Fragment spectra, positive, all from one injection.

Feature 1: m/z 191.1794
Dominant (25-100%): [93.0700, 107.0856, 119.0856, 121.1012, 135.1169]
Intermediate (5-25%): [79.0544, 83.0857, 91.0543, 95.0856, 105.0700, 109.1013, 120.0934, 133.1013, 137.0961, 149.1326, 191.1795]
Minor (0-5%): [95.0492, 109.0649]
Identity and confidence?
Ion formula C14H23+; adduct and structure open. May be an in-source fragment. (p = 1.00). tR 586 s.
Peaks: 79.0544 C6H7+ (loss of C8H16); 83.0857 C6H11+ (loss of C8H12); 91.0543 C7H7+ (loss of C7H16); 93.0700 C7H9+ (loss of C7H14); 95.0856 C7H11+ (loss of C7H12); 105.0700 C8H9+ (loss of C6H14); 107.0856 C8H11+ (loss of C6H12); 109.1013 C8H13+ (loss of C6H10); 119.0856 C9H11+ (loss of C5H12); 121.1012 C9H13+ (loss of C5H10); 133.1013 C10H13+ (loss of C4H10); 135.1169 C10H15+ (loss of C4H8); 149.1326 C11H17+ (loss of C3H6); 191.1795 precursor

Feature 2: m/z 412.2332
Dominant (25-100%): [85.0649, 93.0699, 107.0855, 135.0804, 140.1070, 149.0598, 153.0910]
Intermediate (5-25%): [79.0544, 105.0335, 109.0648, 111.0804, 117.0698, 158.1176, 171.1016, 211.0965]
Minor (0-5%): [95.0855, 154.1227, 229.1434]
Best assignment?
Ion formula C21H34NO7+; adduct and structure open. (p = 0.94). tR 587 s.
Peaks: 79.0544 C6H7+; 85.0649 C5H9O+; 93.0699 C7H9+; 95.0855 C7H11+; 105.0335 C7H5O+; 107.0855 C8H11+; 109.0648 C7H9O+; 111.0804 C7H11O+; 117.0698 C9H9+; 135.0804 C9H11O+; 149.0598 C9H9O2+; 153.0910 C9H13O2+; 154.1227 C9H16NO+; 158.1176 C8H16NO2+; 171.1016 C9H15O3+; 211.0965 C11H15O4+

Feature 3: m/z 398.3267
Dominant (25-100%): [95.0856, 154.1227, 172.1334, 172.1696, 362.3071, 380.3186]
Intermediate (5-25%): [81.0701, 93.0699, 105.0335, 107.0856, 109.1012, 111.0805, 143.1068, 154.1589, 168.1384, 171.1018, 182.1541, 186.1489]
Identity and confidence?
Tentative composition C23H44NO4+. (p = 0.81). tR 589 s.
Peaks: 81.0701 C6H9+; 93.0699 C7H9+; 95.0856 C7H11+; 105.0335 C7H5O+; 107.0856 C8H11+; 109.1012 C8H13+; 111.0805 C7H11O+; 143.1068 C8H15O2+; 154.1227 C9H16NO+; 154.1589 C10H20N+; 168.1384 C10H18NO+; 171.1018 C9H15O3+; 172.1334 C9H18NO2+; 172.1696 C10H22NO+; 182.1541 C11H20NO+; 186.1489 C10H20NO2+

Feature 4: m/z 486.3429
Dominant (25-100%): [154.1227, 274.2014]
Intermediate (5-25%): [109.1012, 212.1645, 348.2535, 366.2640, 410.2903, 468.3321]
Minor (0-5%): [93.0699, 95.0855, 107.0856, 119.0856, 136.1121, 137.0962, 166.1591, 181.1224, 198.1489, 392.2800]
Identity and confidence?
Ion C26H48NO7+, likely [M+H]+ of C26H47NO7; structure open. (p = 0.86). tR 585 s.
Peaks: 109.1012 C8H13+; 154.1227 C9H16NO+; 166.1591 C11H20N+; 198.1489 C11H20NO2+; 212.1645 C12H22NO2+; 274.2014 C14H28NO4+; 366.2640 C21H36NO4+ (loss of C5H12O3); 410.2903 C23H40NO5+ (loss of C3H8O2); 468.3321 C26H46NO6+ (loss of H2O)

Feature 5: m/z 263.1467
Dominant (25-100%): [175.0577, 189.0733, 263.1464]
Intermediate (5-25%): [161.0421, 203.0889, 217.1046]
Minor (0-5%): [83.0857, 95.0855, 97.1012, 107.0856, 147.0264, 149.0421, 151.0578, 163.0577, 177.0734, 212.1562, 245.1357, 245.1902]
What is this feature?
Ion formula C16H23OS+; adduct and structure open. (p = 0.91). tR 592 s.
Peaks: 83.0857 C6H11+ (loss of C10H12OS); 95.0855 C7H11+ (loss of C9H12OS); 97.1012 C7H13+ (loss of C9H10OS); 107.0856 C8H11+ (loss of C8H12OS); 147.0264 C9H7S+ (loss of C7H16O); 149.0421 C9H9S+ (loss of C7H14O); 151.0578 C9H11S+ (loss of C7H12O); 161.0421 C10H9S+ (loss of C6H14O); 163.0577 C10H11S+ (loss of C6H12O); 175.0577 C11H11S+ (loss of C5H12O); 177.0734 C11H13S+ (loss of C5H10O); 189.0733 C12H13S+ (loss of C4H10O); 203.0889 C13H15S+ (loss of C3H8O); 217.1046 C14H17S+ (loss of C2H6O); 245.1357 C16H21S+ (loss of H2O); 263.1464 precursor

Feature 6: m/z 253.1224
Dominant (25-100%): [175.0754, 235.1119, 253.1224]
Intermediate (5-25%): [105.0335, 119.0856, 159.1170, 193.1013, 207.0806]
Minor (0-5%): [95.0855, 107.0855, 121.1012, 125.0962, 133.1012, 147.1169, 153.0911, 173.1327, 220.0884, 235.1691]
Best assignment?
Ion C17H17O2+, likely [M+H]+ of C17H16O2; structure open. (p = 0.96). tR 592 s.
Peaks: 105.0335 C7H5O+ (loss of C10H12O); 107.0855 C8H11+ (loss of C9H6O2); 119.0856 C9H11+ (loss of C8H6O2); 133.1012 C10H13+ (loss of C7H4O2); 175.0754 C11H11O2+ (loss of C6H6); 193.1013 C15H13+ (loss of C2H4O2); 207.0806 C15H11O+ (loss of C2H6O); 235.1119 C17H15O+ (loss of H2O); 253.1224 precursor

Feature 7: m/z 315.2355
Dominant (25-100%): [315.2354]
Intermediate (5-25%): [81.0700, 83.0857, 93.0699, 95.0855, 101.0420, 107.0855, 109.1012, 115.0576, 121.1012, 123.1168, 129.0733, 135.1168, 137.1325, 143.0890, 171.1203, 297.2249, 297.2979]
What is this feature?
Level 4: C18H35O2S+. tR 591 s.
Peaks: 81.0700 C6H9+; 83.0857 C6H11+; 93.0699 C7H9+; 95.0855 C7H11+; 101.0420 C5H9S+; 107.0855 C8H11+; 109.1012 C8H13+; 115.0576 C6H11S+; 121.1012 C9H13+ (loss of C9H22O2S); 123.1168 C9H15+ (loss of C9H20O2S); 129.0733 C7H13S+ (loss of C11H22O2); 135.1168 C10H15+ (loss of C8H20O2S); 137.1325 C10H17+ (loss of C8H18O2S); 143.0890 C8H15S+ (loss of C10H20O2); 171.1203 C10H19S+ (loss of C8H16O2); 297.2249 C18H33OS+ (loss of H2O); 315.2354 precursor

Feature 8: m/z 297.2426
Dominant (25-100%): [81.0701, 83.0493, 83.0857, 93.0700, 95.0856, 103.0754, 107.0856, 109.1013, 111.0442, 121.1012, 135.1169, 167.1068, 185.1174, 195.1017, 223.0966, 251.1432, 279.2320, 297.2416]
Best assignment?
Ion formula C18H33O3+; adduct and structure open. (p = 0.99). tR 586 s.
Peaks: 81.0701 C6H9+; 83.0493 C5H7O+; 83.0857 C6H11+; 93.0700 C7H9+; 95.0856 C7H11+; 103.0754 C5H11O2+ (loss of C13H22O); 107.0856 C8H11+ (loss of C10H22O3); 109.1013 C8H13+ (loss of C10H20O3); 111.0442 C6H7O2+ (loss of C12H26O); 121.1012 C9H13+ (loss of C9H20O3); 135.1169 C10H15+ (loss of C8H18O3); 167.1068 C10H15O2+ (loss of C8H18O); 185.1174 C10H17O3+ (loss of C8H16); 279.2320 C18H31O2+ (loss of H2O); 297.2416 precursor

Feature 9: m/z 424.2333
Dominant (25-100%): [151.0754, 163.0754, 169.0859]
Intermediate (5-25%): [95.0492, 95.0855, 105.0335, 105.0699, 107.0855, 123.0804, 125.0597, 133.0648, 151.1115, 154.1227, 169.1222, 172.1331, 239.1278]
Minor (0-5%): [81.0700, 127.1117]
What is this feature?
Ion C22H34NO7+, likely [M+NH4]+ of C22H30O7; structure open. (p = 0.97). tR 591 s.
Peaks: 81.0700 C6H9+; 95.0492 C6H7O+; 95.0855 C7H11+; 105.0335 C7H5O+; 105.0699 C8H9+; 107.0855 C8H11+; 123.0804 C8H11O+; 125.0597 C7H9O2+; 127.1117 C8H15O+; 133.0648 C9H9O+; 151.0754 C9H11O2+; 151.1115 C10H15O+; 154.1227 C9H16NO+; 163.0754 C10H11O2+; 169.0859 C9H13O3+; 169.1222 C10H17O2+; 172.1331 C9H18NO2+; 239.1278 C13H19O4+ (loss of C9H15NO3)

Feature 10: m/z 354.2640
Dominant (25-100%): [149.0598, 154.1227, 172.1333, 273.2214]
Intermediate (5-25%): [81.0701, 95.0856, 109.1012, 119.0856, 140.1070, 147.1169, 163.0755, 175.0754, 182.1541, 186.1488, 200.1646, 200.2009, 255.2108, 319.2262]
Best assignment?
Ion formula C20H36NO4+; adduct and structure open. (p = 0.99). tR 588 s.
Peaks: 81.0701 C6H9+; 95.0856 C7H11+; 109.1012 C8H13+; 119.0856 C9H11+; 140.1070 C8H14NO+; 147.1169 C11H15+; 149.0598 C9H9O2+; 154.1227 C9H16NO+; 163.0755 C10H11O2+ (loss of C10H25NO2); 172.1333 C9H18NO2+ (loss of C11H18O2); 175.0754 C11H11O2+ (loss of C9H25NO2); 182.1541 C11H20NO+ (loss of C9H16O3); 186.1488 C10H20NO2+ (loss of C10H16O2); 200.1646 C11H22NO2+ (loss of C9H14O2); 200.2009 C12H26NO+ (loss of C8H10O3); 255.2108 C19H27+ (loss of CH9NO4); 273.2214 C19H29O+ (loss of CH7NO3); 319.2262 C20H31O3+ (loss of H2O + NH3)

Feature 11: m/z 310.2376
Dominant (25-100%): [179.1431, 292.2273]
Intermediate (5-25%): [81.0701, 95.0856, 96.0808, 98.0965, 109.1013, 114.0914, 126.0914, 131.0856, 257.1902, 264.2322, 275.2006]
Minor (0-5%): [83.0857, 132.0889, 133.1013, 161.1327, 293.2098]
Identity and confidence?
Ion formula C18H32NO3+; adduct and structure open. (p = 1.00). tR 589 s.
Peaks: 81.0701 C6H9+; 95.0856 C7H11+; 96.0808 C6H10N+; 98.0965 C6H12N+; 109.1013 C8H13+; 114.0914 C6H12NO+ (loss of C12H20O2); 126.0914 C7H12NO+ (loss of C11H20O2); 131.0856 C10H11+ (loss of C8H21NO3); 161.1327 C12H17+ (loss of C6H15NO3); 179.1431 C12H19O+ (loss of C6H13NO2); 257.1902 C18H25O+ (loss of 2 H2O + NH3); 264.2322 C17H30NO+ (loss of CH2O2); 275.2006 C18H27O2+ (loss of H2O + NH3); 292.2273 C18H30NO2+ (loss of H2O)

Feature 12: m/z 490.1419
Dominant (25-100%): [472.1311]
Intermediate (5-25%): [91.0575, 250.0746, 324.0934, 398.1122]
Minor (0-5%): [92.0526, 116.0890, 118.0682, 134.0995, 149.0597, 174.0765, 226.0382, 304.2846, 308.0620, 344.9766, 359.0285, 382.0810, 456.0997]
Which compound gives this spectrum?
No annotation. tR 588 s.

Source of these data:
Source given for the study: environmental samples
Mass spectrometer: Q Exactive
Study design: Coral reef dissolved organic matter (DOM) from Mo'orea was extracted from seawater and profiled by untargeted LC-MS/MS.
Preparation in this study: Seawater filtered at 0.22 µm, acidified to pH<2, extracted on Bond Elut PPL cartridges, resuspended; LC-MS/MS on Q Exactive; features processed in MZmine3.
Method: Q Exactive LC-MS/MS, PPL extract
Material: seawater DOM (PPL extract)
Setting: coral reef, Mo'orea
Title: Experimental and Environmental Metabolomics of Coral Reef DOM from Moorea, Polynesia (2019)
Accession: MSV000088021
